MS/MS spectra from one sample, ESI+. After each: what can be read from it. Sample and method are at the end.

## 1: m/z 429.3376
• [81.070, 747] <C6H9+>
• [83.086, 452] <C6H11+>
• [91.925, 439]
• [109.101, 631] <C8H13+>
• [120.081, 760]
• [139.075, 690] <C8H11O2+>
• [151.076, 5156] <C9H11O2+>
• [161.096, 840] <C11H13O+>
• [165.092, 1720] <C10H13O2+>
• [173.101, 443]
• [175.112, 2595] <C12H15O+>
• [177.092, 3892] <C11H13O2+>
• [189.128, 1948] <C13H17O+>
• [191.107, 10000] <C12H15O2+>
• [205.123, 3940] <C13H17O2+>
• [206.126, 812]
• [219.141, 403]
• [429.337, 491] <C28H45O3+ (precursor)>
Result: The ion is C28H45O3+. Likely class: Prenol lipids. tR 494 s.
Chance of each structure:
13'-Carboxy-gamma-tocopherol, Cc1c(O)cc2c(c1C)OC(C)(CCCC(C)CCCC(C)CCCC(C)C(=O)O)CC2 as [M+H-H2O]+ (0.28)
CC(C)=CCCC(C)=CCCC(C)=CCCC(C)(O)CCc1cc(O)c(C)c(C)c1O as [M+H]+ (0.03)
other (0.69)

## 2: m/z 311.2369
• [95.086, 786] <C7H11+>
• [97.102, 584] <C7H13+>
• [159.081, 1005] <C11H11O+>
• [181.101, 587] <C14H13+>
• [195.118, 640] <C15H15+>
• [197.133, 493] <C15H17+>
• [259.805, 524]
• [293.227, 2423] <C22H29+ (loss of H2O)>
• [311.237, 10000] <C22H31O+ (precursor)>
Result: The ion is C22H31O+. tR 516 s.

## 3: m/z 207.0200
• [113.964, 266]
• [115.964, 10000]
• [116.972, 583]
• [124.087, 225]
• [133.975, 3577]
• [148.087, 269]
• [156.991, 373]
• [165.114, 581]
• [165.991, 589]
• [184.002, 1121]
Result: No confident match or formula. tR 556 s.

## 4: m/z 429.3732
• [57.071, 800] <C4H9+>
• [69.070, 1175] <C5H9+>
• [71.086, 801] <C5H11+>
• [81.070, 2429] <C6H9+>
• [95.086, 897] <C7H11+>
• [97.102, 955] <C7H13+>
• [109.102, 763] <C8H13+>
• [135.118, 660] <C10H15+>
• [175.111, 901] <C12H15O+>
• [196.829, 573]
• [263.786, 532]
• [429.372, 10000] <C29H49O2+ (precursor)>
Result: Likely formula C29H48O2 ([M+H]+, ion C29H49O2+). Likely class: Steroids and steroid derivatives. tR 554 s.
Chance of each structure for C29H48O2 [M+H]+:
CCC(CCC(C)C1CCC2C3C(=O)C=C4CC(O)CCC4(C)C3CCC12C)C(C)C (0.28)
6alpha-hydroxystigmast-4-en-3-one, CCC(CCC(C)C1CCC2C3CC(O)C4=CC(=O)CCC4(C)C3CCC12C)C(C)C (0.15)
CCC(CCC(C)C1CCC2C3CCC4=CC(=O)C(O)CC4(C)C3CCC12C)C(C)C (0.04)
CCC(CCC(C)C1CCC2C3C(=O)C(=O)C4CCCCC4(C)C3CCC12C)C(C)C (0.03)
other (0.50)

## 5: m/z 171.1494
• [55.055, 471] <C4H7+>
• [72.045, 6392] <C3H6NO+ (loss of C6H13N)>
• [83.086, 1682] <C6H11+ (loss of C3H8N2O)>
• [88.908, 497]
• [89.071, 10000] <C3H9N2O+ (loss of C6H10)>
• [89.906, 388]
• [119.958, 595]
• [121.957, 4546]
• [122.965, 1660]
• [139.968, 1555]
• [147.946, 500]
• [148.969, 1757]
• [171.150, 8633] <C9H19N2O+ (precursor)>
Result: Likely formula C9H18N2O ([M+H]+, ion C9H19N2O+). tR 541 s.
Chance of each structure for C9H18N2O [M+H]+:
3-Cyclohexyl-1,1-dimethylurea, CN(C)C(=O)NC1CCCCC1 (0.49)
other (0.51)

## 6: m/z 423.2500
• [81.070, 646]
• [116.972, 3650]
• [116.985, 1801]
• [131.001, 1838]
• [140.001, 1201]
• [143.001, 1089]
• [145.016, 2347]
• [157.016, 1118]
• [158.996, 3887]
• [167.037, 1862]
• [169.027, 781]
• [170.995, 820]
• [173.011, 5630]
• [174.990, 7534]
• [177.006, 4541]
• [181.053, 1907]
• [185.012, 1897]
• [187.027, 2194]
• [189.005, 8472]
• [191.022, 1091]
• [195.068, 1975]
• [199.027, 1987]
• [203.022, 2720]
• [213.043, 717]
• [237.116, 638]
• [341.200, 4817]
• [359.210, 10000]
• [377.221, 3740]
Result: No confident match or formula. tR 530 s.

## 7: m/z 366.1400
• [60.045, 2451] <C2H6NO+>
• [84.045, 587] <C4H6NO+>
• [85.029, 887] <C4H5O2+>
• [96.045, 875] <C5H6NO+>
• [97.029, 896] <C5H5O2+>
• [98.002, 437]
• [98.060, 750] <C5H8NO+>
• [108.045, 646] <C6H6NO+>
• [126.055, 6138] <C6H8NO2+>
• [127.039, 631] <C6H7O3+>
• [131.139, 491]
• [138.055, 8921] <C7H8NO2+>
• [144.066, 6470] <C6H10NO3+>
• [168.066, 953] <C8H10NO3+>
• [181.190, 474]
• [186.077, 10000] <C8H12NO4+>
• [204.087, 5034] <C8H14NO5+>
• [366.142, 2445] <C14H24NO10+ (precursor)>
Result: The ion is C14H24NO10+. Likely class: Organooxygen compounds. tR 546 s.

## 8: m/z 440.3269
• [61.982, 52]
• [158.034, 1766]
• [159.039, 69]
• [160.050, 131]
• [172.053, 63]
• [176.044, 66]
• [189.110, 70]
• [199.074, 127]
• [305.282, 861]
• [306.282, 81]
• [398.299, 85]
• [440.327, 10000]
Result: Not annotated. tR 490 s.

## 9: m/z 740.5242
• [57.071, 4229] <C4H9+>
• [59.050, 1149] <C3H7O+>
• [67.055, 3386] <C5H7+>
• [69.070, 1420] <C5H9+>
• [71.086, 3828] <C5H11+>
• [81.070, 4023] <C6H9+>
• [83.086, 2759] <C6H11+>
• [85.102, 1732] <C6H13+>
• [91.054, 3530] <C7H7+>
• [93.070, 1058] <C7H9+>
• [95.086, 5190] <C7H11+>
• [98.018, 714]
• [105.070, 1731] <C8H9+>
• [107.085, 773] <C8H11+>
• [109.102, 1532] <C8H13+>
• [119.086, 1244] <C9H11+>
• [123.117, 1177] <C9H15+>
• [131.086, 878] <C10H11+>
• [133.102, 2815] <C10H13+>
• [239.239, 881]
• [313.275, 10000] <C19H37O3+>
• [314.278, 982]
• [427.487, 864]
• [568.795, 861]
• [599.504, 6206] <C39H67O4+>
• [600.512, 850] <C35H71NO4P+>
• [651.125, 796]
• [669.779, 795]
Result: Level 3: PE 36:4 | C41H74NO8P | [M+H]+. Sum composition; the individual chains are not resolved. tR 542 s.

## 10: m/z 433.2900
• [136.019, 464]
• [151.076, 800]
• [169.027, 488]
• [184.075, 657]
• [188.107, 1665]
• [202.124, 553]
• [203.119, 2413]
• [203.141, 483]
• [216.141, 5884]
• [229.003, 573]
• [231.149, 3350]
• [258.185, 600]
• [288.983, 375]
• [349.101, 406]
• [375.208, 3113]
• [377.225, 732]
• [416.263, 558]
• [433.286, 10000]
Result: Unassigned. tR 515 s.

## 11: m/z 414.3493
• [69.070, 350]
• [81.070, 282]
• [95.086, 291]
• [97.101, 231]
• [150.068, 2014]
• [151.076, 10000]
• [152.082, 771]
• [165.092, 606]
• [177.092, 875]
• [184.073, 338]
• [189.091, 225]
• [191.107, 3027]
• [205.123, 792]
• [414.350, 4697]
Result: No confident match or formula. tR 508 s.

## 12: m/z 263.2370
• [57.070, 1467] <C4H9+>
• [67.055, 3040] <C5H7+>
• [69.070, 1075] <C5H9+>
• [71.086, 818] <C5H11+>
• [79.055, 955] <C6H7+>
• [81.070, 5127] <C6H9+>
• [83.086, 1063] <C6H11+>
• [91.054, 1124] <C7H7+>
• [93.070, 1340] <C7H9+>
• [95.086, 5386] <C7H11+>
• [99.081, 692] <C6H11O+>
• [105.070, 1323] <C8H9+>
• [107.086, 1527] <C8H11+>
• [109.101, 3435] <C8H13+>
• [119.086, 1427] <C9H11+>
• [121.101, 2325] <C9H13+>
• [123.117, 2090] <C9H15+>
• [133.102, 2220] <C10H13+>
• [135.117, 1384] <C10H15+>
• [137.133, 859] <C10H17+>
• [147.117, 1829] <C11H15+>
• [149.133, 1667] <C11H17+>
• [161.133, 1674] <C12H17+>
• [163.149, 1313] <C12H19+>
• [175.148, 1119] <C13H19+ (loss of C5H12O)>
• [189.164, 839] <C14H21+ (loss of C4H10O)>
• [245.227, 6582] <C18H29+ (loss of H2O)>
• [263.237, 10000] <C18H31O+ (precursor)>
Result: The ion is C18H31O+. Likely class: Fatty Acyls. tR 530 s.

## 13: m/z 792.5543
• [55.055, 1234] <C4H7+>
• [57.070, 6670] <C4H9+>
• [67.055, 6909] <C5H7+>
• [69.070, 2832] <C5H9+>
• [71.086, 6519] <C5H11+>
• [79.055, 5581] <C6H7+>
• [81.070, 7729] <C6H9+>
• [83.086, 2849] <C6H11+>
• [85.101, 4167] <C6H13+>
• [91.054, 7202] <C7H7+>
• [93.070, 4729] <C7H9+>
• [95.086, 7378] <C7H11+>
• [97.101, 2362] <C7H13+>
• [105.070, 4863] <C8H9+>
• [107.086, 2316] <C8H11+>
• [109.102, 3462] <C8H13+>
• [117.070, 2859] <C9H9+>
• [119.086, 4094] <C9H11+>
• [121.102, 977] <C9H13+>
• [129.070, 922] <C10H9+>
• [131.086, 2659] <C10H11+>
• [133.101, 1014] <C10H13+>
• [143.086, 1222] <C11H11+>
• [145.102, 2484] <C11H13+>
• [184.074, 5107] <C5H15NO4P+>
• [341.308, 1051] <C24H39N+•>
• [651.537, 10000] <C43H71O4+>
• [652.538, 1113]
Result: The ion is C45H79NO8P+. Likely class: Glycerophospholipids. tR 535 s.

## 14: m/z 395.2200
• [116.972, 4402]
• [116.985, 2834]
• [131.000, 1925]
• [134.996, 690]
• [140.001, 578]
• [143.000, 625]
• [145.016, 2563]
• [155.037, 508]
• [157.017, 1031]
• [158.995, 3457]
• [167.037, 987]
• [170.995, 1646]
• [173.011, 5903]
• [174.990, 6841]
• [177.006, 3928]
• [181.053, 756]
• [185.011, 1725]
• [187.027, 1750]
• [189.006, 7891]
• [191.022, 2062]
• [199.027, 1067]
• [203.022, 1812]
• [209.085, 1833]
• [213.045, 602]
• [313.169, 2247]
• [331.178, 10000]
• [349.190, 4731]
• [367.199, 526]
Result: Unassigned. tR 491 s.

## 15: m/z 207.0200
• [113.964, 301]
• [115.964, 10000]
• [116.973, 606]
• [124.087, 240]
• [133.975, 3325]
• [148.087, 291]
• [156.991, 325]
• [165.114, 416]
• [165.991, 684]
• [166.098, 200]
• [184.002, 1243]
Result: Not annotated. tR 495 s.

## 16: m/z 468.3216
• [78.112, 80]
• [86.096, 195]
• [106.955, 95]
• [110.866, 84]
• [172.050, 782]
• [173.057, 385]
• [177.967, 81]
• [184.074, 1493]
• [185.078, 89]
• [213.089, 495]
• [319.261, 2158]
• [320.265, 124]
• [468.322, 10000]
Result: Unknown. tR 493 s.

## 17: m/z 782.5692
• [60.081, 257]
• [86.097, 2058] <C5H12N+>
• [125.000, 438]
• [146.982, 2571] <C2H5NaO4P+>
• [184.074, 10000]
• [599.503, 224]
Result: The ion is C42H82NNaO8P+. tR 501 s.

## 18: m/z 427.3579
• [55.055, 260]
• [57.070, 820] <C4H9+>
• [69.070, 1852] <C5H9+>
• [81.070, 381]
• [83.086, 1145] <C6H11+>
• [95.086, 290]
• [97.102, 375]
• [111.117, 642] <C8H15+>
• [149.096, 880] <C10H13O+>
• [163.112, 266]
• [164.084, 392]
• [165.091, 10000] <C10H13O2+>
• [166.094, 349]
• [177.092, 279]
• [187.113, 277]
• [191.107, 804] <C12H15O2+>
• [203.107, 376]
• [205.123, 1247] <C13H17O2+>
• [231.138, 229]
• [427.356, 361] <C29H47O2+ (precursor)>
Result: The ion is C29H47O2+. Likely class: Prenol lipids. tR 524 s.

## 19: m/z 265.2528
• [55.055, 1816] <C4H7+>
• [57.070, 1908] <C4H9+>
• [67.055, 2170] <C5H7+>
• [69.070, 5259] <C5H9+>
• [71.086, 485] <C5H11+>
• [79.055, 522] <C6H7+>
• [81.070, 4172] <C6H9+>
• [83.086, 5654] <C6H11+>
• [85.101, 410] <C6H13+>
• [93.070, 2032] <C7H9+>
• [95.086, 4946] <C7H11+>
• [97.065, 444] <C6H9O+>
• [97.101, 4841] <C7H13+>
• [97.901, 350]
• [99.081, 391] <C6H11O+>
• [107.086, 1564] <C8H11+>
• [109.101, 2986] <C8H13+>
• [111.117, 1759] <C8H15+>
• [121.101, 3582] <C9H13+>
• [123.117, 1624] <C9H15+>
• [125.096, 444] <C8H13O+>
• [135.117, 3411] <C10H15+>
• [149.133, 2070] <C11H17+>
• [151.148, 465] <C11H19+>
• [163.148, 1321] <C12H19+>
• [191.180, 401] <C14H23+ (loss of C4H10O)>
• [247.243, 3735] <C18H31+ (loss of H2O)>
• [265.252, 10000] <C18H33O+ (precursor)>
Result: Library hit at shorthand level: FA 18:1 | C18H34O2 | [M+H-H2O]+. The chain is known only by its carbons and double bonds. (fatty acid). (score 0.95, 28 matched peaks). tR 503 s.

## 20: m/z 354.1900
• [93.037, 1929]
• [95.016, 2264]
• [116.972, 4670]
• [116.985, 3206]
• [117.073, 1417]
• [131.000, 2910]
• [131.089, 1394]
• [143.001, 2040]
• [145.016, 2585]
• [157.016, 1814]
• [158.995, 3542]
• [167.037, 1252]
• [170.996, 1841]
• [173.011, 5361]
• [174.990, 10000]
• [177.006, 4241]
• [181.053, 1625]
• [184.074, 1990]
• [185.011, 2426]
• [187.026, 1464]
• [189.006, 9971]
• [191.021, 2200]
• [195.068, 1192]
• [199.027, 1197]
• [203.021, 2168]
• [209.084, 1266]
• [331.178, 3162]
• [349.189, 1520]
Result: Unassigned. tR 493 s.

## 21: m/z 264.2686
• [57.070, 811] <C4H9+>
• [67.055, 2225] <C5H7+>
• [69.070, 1615] <C5H9+>
• [79.055, 600] <C6H7+>
• [81.070, 2625] <C6H9+>
• [82.066, 1981] <C5H8N+>
• [83.086, 677] <C6H11+>
• [93.070, 645] <C7H9+>
• [95.086, 2610] <C7H11+>
• [109.102, 925] <C8H13+>
• [111.117, 351] <C8H15+>
• [133.101, 695] <C10H13+>
• [135.118, 734] <C10H15+>
• [147.118, 473]
• [152.012, 338]
• [172.165, 367]
• [183.804, 379]
• [245.227, 611]
• [264.269, 10000] <C18H34N+ (precursor)>
Result: The ion is C18H34N+. tR 536 s.

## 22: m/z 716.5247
• [56.949, 500]
• [57.034, 516] <C3H5O+>
• [57.071, 1086] <C4H9+>
• [59.050, 2273] <C3H7O+>
• [67.055, 780] <C5H7+>
• [71.086, 673] <C5H11+>
• [72.037, 553]
• [81.070, 2966] <C6H9+>
• [86.097, 674] <C5H12N+>
• [95.086, 2349] <C7H11+>
• [121.119, 545]
• [184.074, 10000] <C5H15NO4P+>
• [195.229, 694]
• [238.287, 656]
• [259.082, 591]
• [475.063, 654]
• [575.503, 3123] <C37H67O4+>
Result: The ion is C39H75NO8P+. tR 517 s.

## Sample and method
Sample origin: Mus musculus
Acquired on: Q Exactive
Study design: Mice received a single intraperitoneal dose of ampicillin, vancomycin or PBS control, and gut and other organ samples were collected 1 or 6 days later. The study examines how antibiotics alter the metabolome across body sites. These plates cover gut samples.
Material: colon
Extract: methanol-water (1:1)
Method: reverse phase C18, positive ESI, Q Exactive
Project: ABX 3D Mouse Plates 1-16
Accession: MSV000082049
